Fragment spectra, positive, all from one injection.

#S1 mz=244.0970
64.0847, Intensität 14 | 70.0650, Intensität 12 | 79.0544, Intensität 56 <C6H7+ (loss of C8H7NO3)> | 96.0443, Intensität 531 <C5H6NO+ (loss of C9H8O2)> | 103.0542, Intensität 392 <C8H7+ (loss of C6H7NO3)> | 105.0699, Intensität 103 <C8H9+ (loss of C6H5NO3)> | 107.0491, Intensität 213 <C7H7O+ (loss of C7H7NO2)> | 131.0491, Intensität 388 <C9H7O+ (loss of C5H7NO2)> | 136.9639, Intensität 13 | 149.0600, Intensität 59 <C9H9O2+ (loss of C5H5NO)> | 152.0783, Intensität 17 | 158.0599, Intensität 34 <C10H8NO+ (loss of C4H6O2)> | 226.1189, Intensität 14 | 244.0968, Intensität 1000 <precursor>
What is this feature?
Composition C14H14NO3+; not identified further. Likely class: Phenylpropanoic acids. Estimated probability 0.94. Elutes at 2.2 min.
Chance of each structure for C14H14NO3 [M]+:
  2-(3-hydroxypyridin-1-ium-1-yl)-3-phenylpropanoate, O=C(O)C(Cc1ccccc1)[n+]1cccc(O)c1: 0.30
  not listed: 0.70

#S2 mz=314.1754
58.0656, Intensität 614 <C3H8N+> | 70.0654, Intensität 69 | 83.9135, Intensität 22 | 107.0491, Intensität 293 <C7H7O+> | 121.0649, Intensität 47 <C8H9O+ (loss of C11H15NO2)> | 137.0600, Intensität 39 <C8H9O2+ (loss of C11H15NO)> | 145.0646, Intensität 38 <C10H9O+ (loss of C9H15NO2)> | 175.0751, Intensität 51 <C11H11O2+ (loss of C8H13NO)> | 195.0568, Intensität 58 | 201.1234, Intensität 75 | 237.0906, Intensität 41 <C16H13O2+ (loss of C3H11NO)> | 254.0959, Intensität 32 | 269.1160, Intensität 146 | 271.1336, Intensität 55 <C17H19O3+ (loss of C2H5N)> | 299.1145, Intensität 36 | 314.1742, Intensität 1000 <precursor>
Which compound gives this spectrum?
C19H24NO3, seen as [M]+. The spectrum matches Lotusine, COc1cc2c(cc1O)CC[N+](C)(C)C2Cc1ccc(O)cc1 (MSI level 2). Alternative with the same formula: Magnocurarine (COc1cc2c(cc1O)C(Cc1ccc(O)cc1)[N+](C)(C)CC2). Belongs to Organoheterocyclic compounds > Isoquinolines and derivatives. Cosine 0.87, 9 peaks. Elutes at 2.2 min.

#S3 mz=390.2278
67.0546, Intensität 8 | 113.0598, Intensität 21 <C6H9O2+> | 129.0156, Intensität 8 | 148.9065, Intensität 8 | 312.1951, Intensität 19 <C20H26NO2+ (loss of C2H6O3)> | 330.2064, Intensität 452 <C20H28NO3+ (loss of C2H4O2)> | 332.2202, Intensität 10 | 354.2074, Intensität 12 | 370.2017, Intensität 140 | 372.2169, Intensität 93 <C22H30NO4+ (loss of H2O)> | 375.1160, Intensität 8 | 390.2275, Intensität 1000 <precursor>
What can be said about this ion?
Composition C22H32NO5+; not identified further. Likely class: Prenol lipids. Estimated probability 0.94. Elutes at 2.2 min.

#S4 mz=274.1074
61.0095, Intensität 27 | 79.0543, Intensität 42 <C6H7+ (loss of C9H9NO4)> | 79.9298, Intensität 30 | 86.0966, Intensität 57 | 103.0542, Intensität 710 <C8H7+ (loss of C7H9NO4)> | 107.0491, Intensität 331 <C7H7O+ (loss of C8H9NO3)> | 108.0443, Intensität 316 <C6H6NO+ (loss of C9H10O3)> | 126.0548, Intensität 1000 <C6H8NO2+ (loss of C9H8O2)> | 131.0491, Intensität 779 <C9H7O+ (loss of C6H9NO3)> | 149.0595, Intensität 95 <C9H9O2+ (loss of C6H7NO2)> | 170.1961, Intensität 40 | 182.1173, Intensität 142 | 188.0695, Intensität 33 | 228.1230, Intensität 71 | 256.0963, Intensität 47 <C15H14NO3+ (loss of H2O)> | 274.1068, Intensität 921 <precursor>
Annotation?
Composition C15H16NO4+; not identified further. Estimated probability 1.00. Elutes at 2.2 min.
Chance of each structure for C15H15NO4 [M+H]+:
  Cc1cc(O)cc(=O)n1C(Cc1ccccc1)C(=O)O: 0.18
  Cc1c(O)c(=O)ccn1C(Cc1ccccc1)C(=O)O: 0.16
  not listed: 0.66

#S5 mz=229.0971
81.0700, Intensität 7 | 86.0964, Intensität 10 | 99.0440, Intensität 7 | 101.0594, Intensität 8 | 105.0699, Intensität 9 | 109.0285, Intensität 8 | 111.0438, Intensität 17 | 115.0540, Intensität 9 | 116.0704, Intensität 10 | 119.0853, Intensität 7 | 142.0650, Intensität 8 | 146.0597, Intensität 21 | 147.0804, Intensität 10 | 151.0751, Intensität 9 | 182.0837, Intensität 165 <C12H10N2+•> | 183.0916, Intensität 540 <C12H11N2+ (loss of CH2O2)> | 188.0702, Intensität 24 <C11H10NO2+ (loss of C2H3N)> | 201.0663, Intensität 9 | 201.1264, Intensität 8 | 211.0649, Intensität 10 | 211.0863, Intensität 575 <C13H11N2O+ (loss of H2O)> | 229.0972, Intensität 1000 <precursor>
What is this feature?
Likely formula C13H12N2O2 ([M+H]+, ion C13H13N2O2+). Estimated probability 0.96. Elutes at 2.3 min.
Chance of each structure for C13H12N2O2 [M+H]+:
  1,4,10,10a-tetrahydrophenazine-1-carboxylic acid, O=C(O)C1C=CCC2=Nc3ccccc3NC21: 0.19
  not listed: 0.81

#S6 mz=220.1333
60.0449, Intensität 126 <C2H6NO+ (loss of C11H12O)> | 72.0811, Intensität 41 | 84.0810, Intensität 22 | 86.0602, Intensität 18 | 91.0545, Intensität 13 <C7H7+ (loss of C6H11NO2)> | 105.0701, Intensität 18 <C8H9+ (loss of C5H9NO2)> | 107.0492, Intensität 282 <C7H7O+ (loss of C6H11NO)> | 114.0914, Intensität 127 | 121.0648, Intensität 27 <C8H9O+ (loss of C5H9NO)> | 133.0648, Intensität 110 <C9H9O+ (loss of C4H9NO)> | 133.1008, Intensität 26 | 146.0724, Intensität 32 | 161.0962, Intensität 1000 <C11H13O+ (loss of C2H5NO)> | 178.1227, Intensität 281 <C11H16NO+ (loss of C2H2O)> | 202.0861, Intensität 11 | 220.1333, Intensität 276 <precursor>
What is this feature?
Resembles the [M+H]+ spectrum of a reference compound (CCC(=O)NC1CCc2cccc(OC)c2C1, m/z 234.1489); the precursor differs by -CH2. Likely C13H17NO2, observed as [M+H]+. The scaffold is a hypothesis. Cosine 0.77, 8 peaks. Elutes at 2.4 min.

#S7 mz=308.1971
114.0914, Intensität 68 <C6H12NO+ (loss of C10H14N2O2)> | 121.0284, Intensität 236 <C7H5O2+ (loss of C9H21N3O)> | 131.1176, Intensität 11 | 150.0550, Intensität 37 | 171.1490, Intensität 33 | 178.0863, Intensität 1000 <C10H12NO2+ (loss of C6H14N2O)> | 188.1757, Intensität 189 <C9H22N3O+ (loss of C7H4O2)> | 291.1709, Intensität 14 | 308.1969, Intensität 574 <precursor>
What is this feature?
Likely formula C16H25N3O3 ([M+H]+, ion C16H26N3O3+). Likely class: Benzene and substituted derivatives. Estimated probability 0.99. Elutes at 2.4 min.
Chance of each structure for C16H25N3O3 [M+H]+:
  CC(=O)NCCCCNCCCNC(=O)c1ccc(O)cc1 (in silico): 0.08
  CC(=O)NCCCCNCCCNC(=O)c1ccccc1O (in silico): 0.08
  not listed: 0.84

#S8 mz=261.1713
60.0561, Intensität 19 | 72.0811, Intensität 101 <C4H10N+ (loss of C10H11N3O)> | 89.1073, Intensität 17 | 97.0760, Intensität 23 | 98.0601, Intensität 12 | 103.0542, Intensität 45 <C8H7+ (loss of C6H14N4O)> | 114.1027, Intensität 661 <C5H12N3+ (loss of C9H9NO)> | 115.0867, Intensität 124 <C5H11N2O+ (loss of C9H10N2)> | 131.0492, Intensität 952 <C9H7O+ (loss of C5H14N4)> | 131.1289, Intensität 24 <C5H15N4+ (loss of C9H6O)> | 201.1387, Intensität 284 <C13H17N2+ (loss of CH4N2O)> | 202.1226, Intensität 359 <C13H16NO+ (loss of CH5N3)> | 219.1491, Intensität 32 <C13H19N2O+ (loss of CH2N2)> | 244.1446, Intensität 353 <C14H18N3O+ (loss of NH3)> | 261.1712, Intensität 1000 <precursor>
What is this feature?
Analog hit: Coumaroyl agmatine | NC(N)=NCCCCNC(=O)C=Cc1ccc(O)cc1 | [M+H]+ | delta -15.9949 | -O. Ion C14H21N4O+, neutral C14H20N4O. Treat the relationship as a lead only. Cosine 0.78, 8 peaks. Elutes at 2.4 min.

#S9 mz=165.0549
55.0184, Intensität 139 | 67.0546, Intensität 15 | 79.0545, Intensität 15 | 81.0338, Intensität 17 | 81.0701, Intensität 15 | 91.0543, Intensität 236 <C7H7+ (loss of C2H2O3)> | 93.0701, Intensität 24 | 95.0492, Intensität 24 <C6H7O+ (loss of C3H2O2)> | 95.0856, Intensität 20 | 105.0699, Intensität 48 | 109.0648, Intensität 20 | 109.1011, Intensität 17 | 119.0492, Intensität 449 <C8H7O+ (loss of CH2O2)> | 119.0856, Intensität 71 | 121.0652, Intensität 15 | 123.0442, Intensität 25 <C7H7O2+ (loss of C2H2O)> | 123.0805, Intensität 49 | 137.0598, Intensität 29 | 137.0961, Intensität 44 | 147.0441, Intensität 1000 <C9H7O2+ (loss of H2O)> | 147.0801, Intensität 40 | 165.0547, Intensität 111 <precursor>
Which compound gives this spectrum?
Neutral formula C9H8O3 ([M+H]+); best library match p-coumaric acid, SMILES O=C(O)C=Cc1ccc(O)cc1. Ambiguous: 3-hydroxycinnamic acid (O=C(O)C=Cc1cccc(O)c1) fits too. Compound class: Phenylpropanoids and polyketides > Cinnamic acids and derivatives. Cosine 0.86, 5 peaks. Elutes at 2.4 min.

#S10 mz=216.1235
70.0655, Intensität 23 | 83.0858, Intensität 36 | 84.0810, Intensität 45 <C5H10N+ (loss of C5H8O4)> | 86.0966, Intensität 71 <C5H12N+ (loss of C5H6O4)> | 96.0443, Intensität 30 | 98.0600, Intensität 28 | 109.1013, Intensität 26 | 110.0603, Intensität 32 | 112.0757, Intensität 30 | 114.0550, Intensität 138 <C5H8NO2+ (loss of C5H10O2)> | 124.1118, Intensität 36 | 126.0914, Intensität 50 <C7H12NO+ (loss of C3H6O3)> | 126.1278, Intensität 125 <C8H16N+ (loss of C2H2O4)> | 128.1071, Intensität 25 | 140.0703, Intensität 28 | 142.0500, Intensität 40 <C6H8NO3+ (loss of C4H10O)> | 152.1070, Intensität 226 <C9H14NO+ (loss of CH2O2 + H2O)> | 154.1227, Intensität 118 <C9H16NO+ (loss of CH2O3)> | 156.0656, Intensität 81 <C7H10NO3+ (loss of C3H8O)> | 170.1176, Intensität 1000 <C9H16NO2+ (loss of CH2O2)> | 198.1123, Intensität 149 <C10H16NO3+ (loss of H2O)> | 216.1230, Intensität 418 <precursor>
Annotation?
Likely formula C10H17NO4 ([M+H]+, ion C10H18NO4+). Estimated probability 0.96. Elutes at 2.5 min.

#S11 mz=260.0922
79.0545, Intensität 68 <C6H7+ (loss of C8H7NO4)> | 93.0698, Intensität 14 | 103.0543, Intensität 599 <C8H7+ (loss of C6H7NO4)> | 105.0697, Intensität 11 | 107.0492, Intensität 337 <C7H7O+ (loss of C7H7NO3)> | 112.0394, Intensität 768 <C5H6NO2+ (loss of C9H8O2)> | 121.0647, Intensität 19 | 131.0493, Intensität 671 <C9H7O+ (loss of C5H7NO3)> | 149.0600, Intensität 87 <C9H9O2+ (loss of C5H5NO2)> | 174.0750, Intensität 10 | 260.0920, Intensität 1000 <precursor>
Identity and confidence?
Composition C14H14NO4+; not identified further. Estimated probability 0.98. Elutes at 2.5 min.

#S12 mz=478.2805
51.9237, Intensität 10 | 55.0548, Intensität 11 <C4H7+> | 85.0650, Intensität 18 <C5H9O+> | 101.0597, Intensität 20 <C5H9O2+> | 107.0849, Intensität 15 <C8H11+> | 170.2023, Intensität 14 | 215.7826, Intensität 13 | 236.1285, Intensität 79 <C13H18NO3+> | 264.1235, Intensität 27 <C14H18NO4+> | 314.2119, Intensität 54 <C20H28NO2+ (loss of C6H12O5)> | 327.0108, Intensität 13 | 332.2230, Intensität 132 <C20H30NO3+ (loss of C6H10O4)> | 419.9558, Intensität 13 | 442.2581, Intensität 44 <C26H36NO5+ (loss of 2 H2O)> | 460.2700, Intensität 167 <C26H38NO6+ (loss of H2O)> | 478.2800, Intensität 1000 <precursor>
Identity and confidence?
Best ion formula, uncertain: C26H40NO7+. Estimated probability 0.87. Elutes at 2.5 min.

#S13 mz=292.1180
55.0548, Intensität 36 | 74.0241, Intensität 14 | 82.0653, Intensität 217 <C5H8N+> | 100.0758, Intensität 21 | 119.0491, Intensität 39 | 128.0706, Intensität 731 <C6H10NO2+ (loss of C9H8O3)> | 146.0813, Intensität 54 <C6H12NO3+ (loss of C9H6O2)> | 147.0441, Intensität 1000 <C9H7O2+ (loss of C6H11NO3)> | 292.1177, Intensität 46 <precursor>
What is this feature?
Likely formula C15H17NO5 ([M+H]+, ion C15H18NO5+). Likely class: Cinnamic acids and derivatives. Estimated probability 0.95. Elutes at 2.6 min.
Chance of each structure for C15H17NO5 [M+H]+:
  O=C(C=Cc1ccc(O)cc1)OC1CCNC(C(=O)O)C1 (in silico): 0.06
  O=C(C=Cc1ccc(O)cc1)OC1CCC(C(=O)O)NC1 (in silico): 0.03
  CN1CC(Oc2ccc(C=CC(=O)O)cc2)CC1C(=O)O: 0.03
  not listed: 0.88

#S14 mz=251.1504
60.0561, Intensität 114 | 72.0811, Intensität 304 <C4H10N+ (loss of C8H9N3O2)> | 89.1075, Intensität 10 | 97.0762, Intensität 15 | 107.0492, Intensität 12 | 114.1026, Intensität 402 <C5H12N3+ (loss of C7H7NO2)> | 115.0866, Intensität 62 <C5H11N2O+ (loss of C7H8N2O)> | 121.0284, Intensität 252 <C7H5O2+ (loss of C5H14N4)> | 123.0801, Intensität 11 | 131.1292, Intensität 974 <C5H15N4+ (loss of C7H4O2)> | 137.0463, Intensität 10 | 150.0549, Intensität 21 | 163.0506, Intensität 22 | 191.1180, Intensität 291 <C11H15N2O+ (loss of CH4N2O)> | 192.1018, Intensität 366 <C11H14NO2+ (loss of CH5N3)> | 209.1291, Intensität 30 | 217.0974, Intensität 26 | 233.1171, Intensität 28 | 233.1536, Intensität 12 | 234.1238, Intensität 134 <C12H16N3O2+ (loss of NH3)> | 251.1499, Intensität 1000 <precursor>
Best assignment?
Composition C12H19N4O2+; not identified further. Likely class: Benzene and substituted derivatives. Estimated probability 0.97. Elutes at 2.6 min.

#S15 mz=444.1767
60.0448, Intensität 53 <C2H6NO+> | 70.0291, Intensität 65 <C3H4NO+> | 119.0730, Intensität 41 | 240.1019, Intensität 41 <C15H14NO2+> | 252.1023, Intensität 70 <C16H14NO2+ (loss of C6H12N2O5)> | 269.1288, Intensität 179 <C16H17N2O2+ (loss of C6H9NO5)> | 270.1130, Intensität 173 <C16H16NO3+ (loss of C6H10N2O4)> | 293.1289, Intensität 98 <C18H17N2O2+ (loss of C4H9NO5)> | 294.1120, Intensität 53 <C18H16NO3+ (loss of C4H10N2O4)> | 311.1397, Intensität 99 <C18H19N2O3+ (loss of C4H7NO4)> | 312.1231, Intensität 258 <C18H18NO4+ (loss of C4H8N2O3)> | 321.1230, Intensität 44 <C19H17N2O3+ (loss of C3H9NO4)> | 329.1497, Intensität 492 <C18H21N2O4+ (loss of C4H5NO3)> | 339.1344, Intensität 151 <C19H19N2O4+ (loss of C3H7NO3)> | 353.1500, Intensität 115 <C20H21N2O4+ (loss of C2H5NO3)> | 367.1314, Intensität 31 | 381.1445, Intensität 88 <C21H21N2O5+ (loss of CH5NO2)> | 399.1554, Intensität 1000 <C21H23N2O6+ (loss of CH3NO)> | 409.1399, Intensität 36 | 426.1676, Intensität 127 | 427.1515, Intensität 50 | 444.1754, Intensität 123 <precursor>
Best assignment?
Likely formula C22H25N3O7 ([M+H]+, ion C22H26N3O7+). Likely class: Carboxylic acids and derivatives. Estimated probability 0.99. Elutes at 2.6 min.
Chance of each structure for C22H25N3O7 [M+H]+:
  COC(=O)C1Cc2ccc(cc2)Oc2cc(ccc2O)CC(N)C(=O)NC(CO)C(=O)N1 (in silico): 0.12
  not listed: 0.88

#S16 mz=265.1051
99.0441, Intensität 22 <C5H7O2+ (loss of C7H11NaO3)> | 109.0649, Intensität 17 <C7H9O+ (loss of C5H9NaO4)> | 119.0851, Intensität 20 <C9H11+ (loss of C3H7NaO5)> | 131.0855, Intensität 17 <C10H11+ (loss of C2H7NaO5)> | 147.0807, Intensität 19 <C10H11O+ (loss of C2H7NaO4)> | 159.0802, Intensität 21 <C11H11O+ (loss of CH7NaO4)> | 159.1167, Intensität 25 | 161.0958, Intensität 26 <C11H13O+ (loss of CH5NaO4)> | 173.0960, Intensität 29 <C12H13O+ (loss of H5NaO4)> | 177.0911, Intensität 24 <C11H13O2+ (loss of CH5NaO3)> | 191.1062, Intensität 21 <C12H15O2+ (loss of H3NaO3)> | 201.0911, Intensität 22 | 201.1275, Intensität 22 | 205.0852, Intensität 23 <C12H13O3+ (loss of H5NaO2)> | 205.1228, Intensität 22 | 207.0991, Intensität 48 <C10H16NaO3+ (loss of C2H2O2)> | 219.1027, Intensität 47 | 219.1381, Intensität 26 | 221.1141, Intensität 23 <C11H18NaO3+ (loss of CO2)> | 247.0975, Intensität 32 | 247.1318, Intensität 22 | 265.1046, Intensität 1000 <precursor>
Annotation?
Composition C12H18NaO5+; not identified further. This ion alone may not settle the call. Estimated probability 0.92. Elutes at 2.7 min.

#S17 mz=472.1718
60.0449, Intensität 126 <C2H6NO+> | 70.0291, Intensität 53 <C3H4NO+> | 240.1020, Intensität 59 <C15H14NO2+> | 241.0856, Intensität 50 <C15H13O3+> | 269.1287, Intensität 319 <C16H17N2O2+> | 270.1129, Intensität 81 <C16H16NO3+> | 280.0969, Intensität 54 <C17H14NO3+ (loss of C6H12N2O5)> | 282.1124, Intensität 58 <C17H16NO3+ (loss of C6H10N2O5)> | 293.1293, Intensität 109 <C18H17N2O2+ (loss of C5H9NO6)> | 311.1393, Intensität 277 <C18H19N2O3+ (loss of C5H7NO5)> | 315.1340, Intensität 131 <C17H19N2O4+ (loss of C6H7NO4)> | 321.1233, Intensität 72 <C19H17N2O3+ (loss of C4H9NO5)> | 339.1344, Intensität 183 <C19H19N2O4+ (loss of C4H7NO4)> | 343.1278, Intensität 52 <C18H19N2O5+ (loss of C5H7NO3)> | 357.1445, Intensität 143 <C19H21N2O5+ (loss of C4H5NO3)> | 367.1295, Intensität 304 <C20H19N2O5+ (loss of C3H7NO3)> | 385.1396, Intensität 1000 <C20H21N2O6+ (loss of C3H5NO2)> | 412.1487, Intensität 159 | 426.1674, Intensität 79 | 430.1592, Intensität 67 | 454.1608, Intensität 575 <C23H24N3O7+ (loss of H2O)> | 472.1713, Intensität 57 <precursor>
Which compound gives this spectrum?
Likely formula C23H25N3O8 ([M+H]+, ion C23H26N3O8+). Likely class: Carboxylic acids and derivatives. Estimated probability 0.95. Elutes at 2.7 min.

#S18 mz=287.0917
69.0340, Intensität 18 | 81.0699, Intensität 17 | 91.0542, Intensität 98 <C7H7+ (loss of C9H8O5)> | 95.0490, Intensität 18 | 95.0857, Intensität 26 | 98.0602, Intensität 22 | 107.0490, Intensität 74 <C7H7O+ (loss of C9H8O4)> | 107.0854, Intensität 26 | 116.0708, Intensität 25 | 133.0284, Intensität 22 | 163.1130, Intensität 19 | 165.0700, Intensität 17 | 185.1310, Intensität 20 | 194.0725, Intensität 20 | 195.0815, Intensität 35 | 199.0755, Intensität 40 <C13H11O2+ (loss of C3H4O3)> | 212.0832, Intensität 45 | 223.0751, Intensität 57 <C15H11O2+ (loss of CH2O2 + H2O)> | 241.0861, Intensität 1000 <C15H13O3+ (loss of CH2O2)> | 242.1753, Intensität 300 | 269.1545, Intensität 25 | 287.0914, Intensität 943 <precursor>
What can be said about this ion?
Likely formula C16H14O5 ([M+H]+, ion C16H15O5+). Estimated probability 0.74. Elutes at 2.8 min.

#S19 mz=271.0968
67.0546, Intensität 11 | 79.0545, Intensität 290 <C6H7+ (loss of C10H8O4)> | 91.0543, Intensität 54 <C7H7+ (loss of C9H8O4)> | 95.0492, Intensität 106 <C6H7O+ (loss of C10H8O3)> | 107.0492, Intensität 1000 <C7H7O+ (loss of C9H8O3)> | 108.0569, Intensität 47 | 119.0492, Intensität 65 <C8H7O+ (loss of C8H8O3)> | 120.0570, Intensität 34 | 123.0440, Intensität 56 <C7H7O2+ (loss of C9H8O2)> | 135.0441, Intensität 111 <C8H7O2+ (loss of C8H8O2)> | 136.0519, Intensität 128 <C8H8O2+•> | 137.0598, Intensität 49 <C8H9O2+ (loss of C8H6O2)> | 151.0390, Intensität 16 | 179.0855, Intensität 18 | 189.0698, Intensität 11 | 207.0805, Intensität 74 <C15H11O+ (loss of CH2O2 + H2O)> | 210.0675, Intensität 25 | 217.0649, Intensität 16 | 225.0912, Intensität 27 | 235.0755, Intensität 197 <C16H11O2+ (loss of 2 H2O)> | 253.0857, Intensität 24 | 271.0963, Intensität 24 <precursor>
Which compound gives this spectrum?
Composition C16H15O4+; not identified further. Estimated probability 0.99. Elutes at 2.9 min.

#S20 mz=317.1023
79.0545, Intensität 194 <C6H7+> | 91.0542, Intensität 42 <C7H7+> | 95.0492, Intensität 74 <C6H7O+> | 107.0492, Intensität 1000 <C7H7O+> | 108.0571, Intensität 27 | 119.0492, Intensität 64 <C8H7O+ (loss of C9H10O5)> | 120.0570, Intensität 30 | 121.0648, Intensität 21 | 123.0441, Intensität 64 <C7H7O2+ (loss of C10H10O4)> | 135.0440, Intensität 172 <C8H7O2+ (loss of C9H10O4)> | 136.0519, Intensität 157 <C8H8O2+•> | 137.0598, Intensität 92 <C8H9O2+ (loss of C9H8O4)> | 151.0390, Intensität 51 <C8H7O3+ (loss of C9H10O3)> | 177.0543, Intensität 27 | 207.0805, Intensität 76 <C15H11O+ (loss of C2H6O5)> | 210.0676, Intensität 39 | 211.0757, Intensität 27 | 225.0912, Intensität 65 <C15H13O2+ (loss of C2H4O4)> | 235.0755, Intensität 491 <C16H11O2+ (loss of CH6O4)> | 253.0860, Intensität 162 <C16H13O3+ (loss of CH2O2 + H2O)> | 257.0805, Intensität 63 <C15H13O4+ (loss of C2H4O2)> | 271.0966, Intensität 629 <C16H15O4+ (loss of CH2O2)>
What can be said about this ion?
Composition C17H17O6+; not identified further. Estimated probability 1.00. Elutes at 2.9 min.

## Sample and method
Source given for the study: environmental samples
MS platform: Q Exactive
Run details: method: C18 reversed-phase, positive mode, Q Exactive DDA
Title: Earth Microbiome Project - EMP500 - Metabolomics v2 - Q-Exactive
